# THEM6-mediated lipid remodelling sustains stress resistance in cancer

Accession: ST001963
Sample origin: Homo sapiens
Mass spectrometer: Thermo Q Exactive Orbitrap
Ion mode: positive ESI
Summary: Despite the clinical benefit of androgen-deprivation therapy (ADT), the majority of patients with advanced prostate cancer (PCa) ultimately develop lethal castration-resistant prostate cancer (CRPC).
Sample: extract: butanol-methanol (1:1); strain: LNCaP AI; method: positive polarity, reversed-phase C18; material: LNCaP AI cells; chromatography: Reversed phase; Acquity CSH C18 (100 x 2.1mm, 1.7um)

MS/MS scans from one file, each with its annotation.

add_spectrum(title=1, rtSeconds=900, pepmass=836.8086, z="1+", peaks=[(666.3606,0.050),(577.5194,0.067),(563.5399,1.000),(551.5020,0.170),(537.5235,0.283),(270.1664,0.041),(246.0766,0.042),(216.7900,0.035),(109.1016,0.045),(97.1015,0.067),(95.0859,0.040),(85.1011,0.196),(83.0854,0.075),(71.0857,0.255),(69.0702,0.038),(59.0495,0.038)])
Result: Ion C53H106NO5+, likely [M+NH4]+ of C53H102O5; structure open. Confidence 0.97.
Peak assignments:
m/z 71.0857 C5H11+
m/z 83.0854 C6H11+
m/z 85.1011 C6H13+
m/z 97.1015 C7H13+
m/z 109.1016 C8H13+
m/z 537.5235 C35H69O3+
m/z 551.5020 C35H67O4+
m/z 563.5399 C37H71O3+

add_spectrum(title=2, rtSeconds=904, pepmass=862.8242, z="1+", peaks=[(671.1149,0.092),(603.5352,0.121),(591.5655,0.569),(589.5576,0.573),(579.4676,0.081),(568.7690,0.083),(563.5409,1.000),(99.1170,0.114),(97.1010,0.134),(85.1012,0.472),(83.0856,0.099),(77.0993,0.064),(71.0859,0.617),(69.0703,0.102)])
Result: Ion C55H108NO5+, likely [M+NH4]+ of C55H104O5; structure open. Confidence 0.96.
Peak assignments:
m/z 69.0703 C5H9+
m/z 71.0859 C5H11+
m/z 83.0856 C6H11+
m/z 85.1012 C6H13+
m/z 97.1010 C7H13+
m/z 99.1170 C7H15+
m/z 563.5409 C37H71O3+
m/z 589.5576 C39H73O3+

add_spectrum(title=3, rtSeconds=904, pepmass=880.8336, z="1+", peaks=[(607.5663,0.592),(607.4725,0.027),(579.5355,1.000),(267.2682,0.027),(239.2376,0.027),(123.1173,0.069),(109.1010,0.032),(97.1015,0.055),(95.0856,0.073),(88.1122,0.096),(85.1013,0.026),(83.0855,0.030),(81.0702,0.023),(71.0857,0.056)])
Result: Level 3: TG 52:0 | C55H106O6 | [M+NH4]+.
Peak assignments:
m/z 71.0857 C5H11+
m/z 88.1122 C5H14N+
m/z 95.0856 C7H11+
m/z 97.1015 C7H13+
m/z 123.1173 C9H15+
m/z 579.5355 C37H71O4+
m/z 607.5663 C39H75O4+

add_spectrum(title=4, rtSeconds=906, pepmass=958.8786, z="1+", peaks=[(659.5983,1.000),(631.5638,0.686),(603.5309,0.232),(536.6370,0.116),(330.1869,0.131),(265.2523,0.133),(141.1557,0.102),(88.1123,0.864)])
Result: Composition C61H116NO6+; not identified further. Class: Glycerolipids. Confidence 1.00.
Peak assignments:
m/z 265.2523 C18H33O+
m/z 659.5983 C43H79O4+

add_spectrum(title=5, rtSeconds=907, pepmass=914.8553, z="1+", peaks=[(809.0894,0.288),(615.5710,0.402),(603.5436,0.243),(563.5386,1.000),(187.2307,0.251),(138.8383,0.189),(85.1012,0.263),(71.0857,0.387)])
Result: Tentative composition C59H112NO5+.
Peak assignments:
m/z 71.0857 C5H11+
m/z 85.1012 C6H13+
m/z 563.5386 C37H71O3+
m/z 615.5710 C41H75O3+
